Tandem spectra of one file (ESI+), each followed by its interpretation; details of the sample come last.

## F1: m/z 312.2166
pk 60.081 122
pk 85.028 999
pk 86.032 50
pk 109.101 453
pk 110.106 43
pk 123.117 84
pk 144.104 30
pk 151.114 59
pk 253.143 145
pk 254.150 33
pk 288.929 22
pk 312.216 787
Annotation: Lipid: CAR 10:2 (C17H29NO4, [M+H]+). The chain is known only by its carbons and double bonds. It comes off at 3.3 min.
Fragment ions: m/z 60.081 C3H10N+; m/z 85.028 C4H5O2+; m/z 109.101 C8H13+; m/z 123.117 C9H15+ loss of C8H15NO4; m/z 253.143 C14H21O4+ loss of C3H9N; m/z 312.216 C17H30NO4+ (precursor)

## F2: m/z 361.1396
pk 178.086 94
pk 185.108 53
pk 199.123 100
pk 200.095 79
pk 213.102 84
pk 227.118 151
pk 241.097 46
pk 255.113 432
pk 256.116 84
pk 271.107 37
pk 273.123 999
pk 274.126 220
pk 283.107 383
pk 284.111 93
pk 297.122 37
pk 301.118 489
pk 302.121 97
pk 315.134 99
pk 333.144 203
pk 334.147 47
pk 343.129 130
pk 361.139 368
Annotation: Ion C18H21N2O6+, likely [M+H]+ of C18H20N2O6; structure open. Estimated probability 0.97. It comes off at 2.9 min.
Structure candidates for C18H20N2O6 [M+H]+, most likely first: CC1=C(CCC(=O)O)C(=Cc2[nH]c(C=O)c(C)c2CCC(=O)O)NC1=O (in silico): 0.09; Cc1c(-c2[nH]c(C=O)c(CCC(=O)O)c2C)[nH]c(C=O)c1CCC(=O)O (in silico): 0.03; Cc1c(C=O)[nH]c(-c2[nH]c(C=O)c(C)c2CCC(=O)O)c1CCC(=O)O (in silico): 0.03; not listed: 0.85
Fragment ions: m/z 178.086 C10H12NO2+ loss of C8H9NO4; m/z 185.108 C12H13N2+ loss of C6H8O6; m/z 199.123 C13H15N2+ loss of C5H6O6; m/z 213.102 C13H13N2O+ loss of C5H8O5; m/z 227.118 C14H15N2O+ loss of C4H6O5; m/z 241.097 C14H13N2O2+ loss of C4H8O4; m/z 255.113 C15H15N2O2+ loss of C3H6O4; m/z 273.123 C15H17N2O3+ loss of C3H4O3; m/z 283.107 C16H15N2O3+ loss of C2H6O3; m/z 301.118 C16H17N2O4+ loss of C2H4O2; m/z 315.134 C17H19N2O4+ loss of CH2O2; m/z 333.144 C17H21N2O5+ loss of CO; m/z 343.129 C18H19N2O5+ loss of H2O; m/z 361.139 C18H21N2O6+ (precursor)

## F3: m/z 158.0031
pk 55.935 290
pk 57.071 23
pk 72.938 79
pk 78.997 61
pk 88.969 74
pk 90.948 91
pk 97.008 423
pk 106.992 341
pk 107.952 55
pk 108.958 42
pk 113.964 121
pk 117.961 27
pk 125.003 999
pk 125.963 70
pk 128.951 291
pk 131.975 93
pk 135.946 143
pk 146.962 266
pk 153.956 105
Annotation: Not annotated. It comes off at 3.0 min.

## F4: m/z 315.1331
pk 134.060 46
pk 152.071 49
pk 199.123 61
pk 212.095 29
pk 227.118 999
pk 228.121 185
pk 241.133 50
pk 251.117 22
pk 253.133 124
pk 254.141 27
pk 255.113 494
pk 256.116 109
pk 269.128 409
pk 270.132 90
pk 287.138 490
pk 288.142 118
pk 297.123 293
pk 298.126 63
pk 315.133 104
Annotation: Ion C17H19N2O4+, likely [M+H]+ of C17H18N2O4; structure open. Class: Tetrapyrroles and derivatives. Estimated probability 0.81. It comes off at 3.3 min.
Structure candidates for C17H18N2O4 [M+H]+, most likely first: C=CC1=C(C)C(=O)NC1=Cc1[nH]c(C=O)c(CCC(=O)O)c1C: 0.27; C=CC1=C(C)C(=Cc2[nH]c(C=O)c(CCC(=O)O)c2C)NC1=O: 0.06; not listed: 0.67
Fragment ions: m/z 134.060 C8H8NO+ loss of C9H11NO3; m/z 152.071 C8H10NO2+ loss of C9H9NO2; m/z 199.123 C13H15N2+ loss of C4H4O4; m/z 227.118 C14H15N2O+ loss of C3H4O3; m/z 241.133 C15H17N2O+ loss of C2H2O3; m/z 253.133 C16H17N2O+ loss of CH2O3; m/z 255.113 C15H15N2O2+ loss of C2H4O2; m/z 269.128 C16H17N2O2+ loss of CH2O2; m/z 287.138 C16H19N2O3+ loss of CO; m/z 297.123 C17H17N2O3+ loss of H2O; m/z 315.133 C17H19N2O4+ (precursor)

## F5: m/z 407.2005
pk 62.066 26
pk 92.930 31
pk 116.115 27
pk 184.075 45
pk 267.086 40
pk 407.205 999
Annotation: No confident match or formula. It comes off at 3.3 min.

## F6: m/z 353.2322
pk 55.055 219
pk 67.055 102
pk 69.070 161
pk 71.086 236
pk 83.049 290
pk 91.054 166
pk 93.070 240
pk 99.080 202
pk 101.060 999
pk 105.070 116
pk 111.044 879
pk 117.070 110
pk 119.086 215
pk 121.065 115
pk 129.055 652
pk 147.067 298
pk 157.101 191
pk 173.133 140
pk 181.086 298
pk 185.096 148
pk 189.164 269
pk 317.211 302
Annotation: Composition C20H33O5+; not identified further. Estimated probability 1.00. It comes off at 3.3 min.
Fragment ions: m/z 55.055 C4H7+; m/z 67.055 C5H7+; m/z 69.070 C5H9+; m/z 71.086 C5H11+; m/z 83.049 C5H7O+; m/z 91.054 C7H7+; m/z 93.070 C7H9+; m/z 99.080 C6H11O+; m/z 101.060 C5H9O2+; m/z 105.070 C8H9+; m/z 111.044 C6H7O2+; m/z 117.070 C9H9+; m/z 119.086 C9H11+; m/z 121.065 C8H9O+; m/z 129.055 C6H9O3+; m/z 157.101 C12H13+ loss of C8H20O5; m/z 173.133 C13H17+ loss of C7H16O5; m/z 181.086 C10H13O3+ loss of C10H20O2; m/z 185.096 C13H13O+ loss of C7H20O4; m/z 189.164 C14H21+ loss of C6H12O5; m/z 317.211 C20H29O3+ loss of 2 H2O

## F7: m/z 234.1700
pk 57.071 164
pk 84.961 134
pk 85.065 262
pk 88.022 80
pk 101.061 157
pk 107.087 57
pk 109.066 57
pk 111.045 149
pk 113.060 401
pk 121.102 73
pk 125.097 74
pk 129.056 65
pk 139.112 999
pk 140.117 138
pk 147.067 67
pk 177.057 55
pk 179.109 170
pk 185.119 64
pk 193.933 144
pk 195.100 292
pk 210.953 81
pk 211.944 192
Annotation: Ion C11H24NO4+, likely [M+NH4]+ of C11H20O4; structure open. Estimated probability 0.96. It comes off at 2.8 min.
Fragment ions: m/z 57.071 C4H9+ loss of C7H15NO4; m/z 85.065 C5H9O+ loss of C6H15NO3; m/z 101.061 C5H9O2+ loss of C6H15NO2; m/z 107.087 C8H11+ loss of C3H13NO4; m/z 109.066 C7H9O+ loss of C4H15NO3; m/z 113.060 C6H9O2+ loss of C5H15NO2; m/z 121.102 C9H13+ loss of C2H11NO4; m/z 125.097 C8H13O+ loss of C3H11NO3; m/z 139.112 C9H15O+ loss of C2H9NO3

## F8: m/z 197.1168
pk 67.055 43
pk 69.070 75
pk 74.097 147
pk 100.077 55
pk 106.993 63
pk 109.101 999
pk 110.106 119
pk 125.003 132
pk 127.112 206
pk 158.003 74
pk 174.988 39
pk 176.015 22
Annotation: Composition C11H17O3+; not identified further. Estimated probability 0.94. It comes off at 3.4 min.
Fragment ions: m/z 67.055 C5H7+ loss of C6H10O3; m/z 69.070 C5H9+ loss of C6H8O3; m/z 109.101 C8H13+ loss of C3H4O3; m/z 127.112 C8H15O+ loss of C3H2O2

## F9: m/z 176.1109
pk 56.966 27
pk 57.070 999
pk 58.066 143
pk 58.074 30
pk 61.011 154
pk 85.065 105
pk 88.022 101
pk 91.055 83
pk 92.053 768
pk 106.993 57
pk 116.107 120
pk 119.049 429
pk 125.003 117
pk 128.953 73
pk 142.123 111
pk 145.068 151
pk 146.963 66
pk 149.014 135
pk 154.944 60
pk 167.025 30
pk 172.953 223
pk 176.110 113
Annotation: Ion C8H18NOS+, likely [M+H]+ of C8H17NOS; structure open. Estimated probability 0.96. It comes off at 3.1 min.
Structure candidates for C8H17NOS [M+H]+, most likely first: N-methyl-N-(2-sulfanylethyl)pentanamide, CCCCC(=O)N(C)CCS: 0.09; CCC(C)C(=O)N(C)CCS (in silico): 0.05; not listed: 0.86
Fragment ions: m/z 57.070 C4H9+ loss of C4H9NOS; m/z 58.066 C3H8N+ loss of C5H10OS; m/z 61.011 C2H5S+ loss of C6H13NO; m/z 85.065 C5H9O+ loss of C3H9NS; m/z 88.022 C3H6NS+ loss of C5H12O; m/z 91.055 C7H7+ loss of CH11NOS; m/z 92.053 C3H10NS+ loss of C5H8O; m/z 116.107 C6H14NO+ loss of C2H4S; m/z 142.123 C8H16NO+ loss of H2S; m/z 145.068 C7H13OS+ loss of CH5N; m/z 176.110 C8H18NOS+ (precursor)

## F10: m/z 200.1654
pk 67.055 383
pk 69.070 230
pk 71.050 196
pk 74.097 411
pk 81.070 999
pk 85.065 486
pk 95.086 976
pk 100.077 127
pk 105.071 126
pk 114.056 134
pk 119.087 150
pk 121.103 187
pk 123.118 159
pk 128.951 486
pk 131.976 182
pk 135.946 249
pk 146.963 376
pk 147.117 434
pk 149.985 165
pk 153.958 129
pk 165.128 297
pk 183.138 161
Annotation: Composition C11H22NO2+; not identified further. Estimated probability 0.96. It comes off at 3.3 min.
Fragment ions: m/z 67.055 C5H7+ loss of C6H15NO2; m/z 69.070 C5H9+ loss of C6H13NO2; m/z 71.050 C4H7O+ loss of C7H15NO; m/z 81.070 C6H9+ loss of C5H13NO2; m/z 85.065 C5H9O+ loss of C6H13NO; m/z 95.086 C7H11+ loss of C4H11NO2; m/z 105.071 C8H9+ loss of C3H13NO2; m/z 147.117 C11H15+ loss of 2 H2O + NH3; m/z 165.128 C11H17O+ loss of H2O + NH3; m/z 183.138 C11H19O2+ loss of NH3

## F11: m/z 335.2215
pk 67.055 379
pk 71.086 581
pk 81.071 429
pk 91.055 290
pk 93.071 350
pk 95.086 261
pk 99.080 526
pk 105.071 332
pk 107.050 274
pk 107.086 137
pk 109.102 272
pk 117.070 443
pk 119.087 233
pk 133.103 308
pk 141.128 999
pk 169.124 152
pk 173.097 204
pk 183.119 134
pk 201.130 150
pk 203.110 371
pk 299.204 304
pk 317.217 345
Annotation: Composition C20H31O4+; not identified further. Estimated probability 1.00. It comes off at 3.1 min.
Fragment ions: m/z 67.055 C5H7+; m/z 71.086 C5H11+; m/z 81.071 C6H9+; m/z 91.055 C7H7+; m/z 93.071 C7H9+; m/z 95.086 C7H11+; m/z 99.080 C6H11O+; m/z 105.071 C8H9+; m/z 107.050 C7H7O+; m/z 107.086 C8H11+; m/z 109.102 C8H13+; m/z 117.070 C9H9+; m/z 119.087 C9H11+; m/z 141.128 C9H17O+ loss of C11H14O3; m/z 173.097 C12H13O+ loss of C8H18O3

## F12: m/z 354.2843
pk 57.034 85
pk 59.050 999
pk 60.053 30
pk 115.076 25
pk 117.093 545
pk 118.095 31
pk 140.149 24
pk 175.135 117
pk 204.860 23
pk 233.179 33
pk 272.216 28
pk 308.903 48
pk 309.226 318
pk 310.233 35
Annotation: Ion C17H40NO6+, likely [M+NH4]+ of C17H36O6; structure open. Estimated probability 0.97. It comes off at 2.9 min.
Structure candidates for C17H36O6 [M+NH4]+, most likely first: CCOCC(C)OCC(C)OCC(C)OCC(C)OCC(C)O: 0.46; CCOC(C)COC(C)COC(C)COC(C)COC(C)CO: 0.29; not listed: 0.25
Fragment ions: m/z 57.034 C3H5O+; m/z 59.050 C3H7O+; m/z 175.135 C12H17N+•; m/z 309.226 C15H33O6+ loss of C2H7N

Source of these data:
Organism or sample type: Mus musculus
Acquired on: Q-Exactive
Preparation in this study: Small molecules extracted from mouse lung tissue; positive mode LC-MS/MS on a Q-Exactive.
Method: positive mode LC-MS/MS, Q-Exactive
Latitude and longitude as deposited: 32.84 N, 117.26 W
Genotype: LDLR knockout
Setting: On counter
Treatment: air control
Time: 6 weeks
Material: lung tissue
Medium: high-fat diet
Data set: Mouse Lung Tissue Extract
Keywords: Mouse, Lung
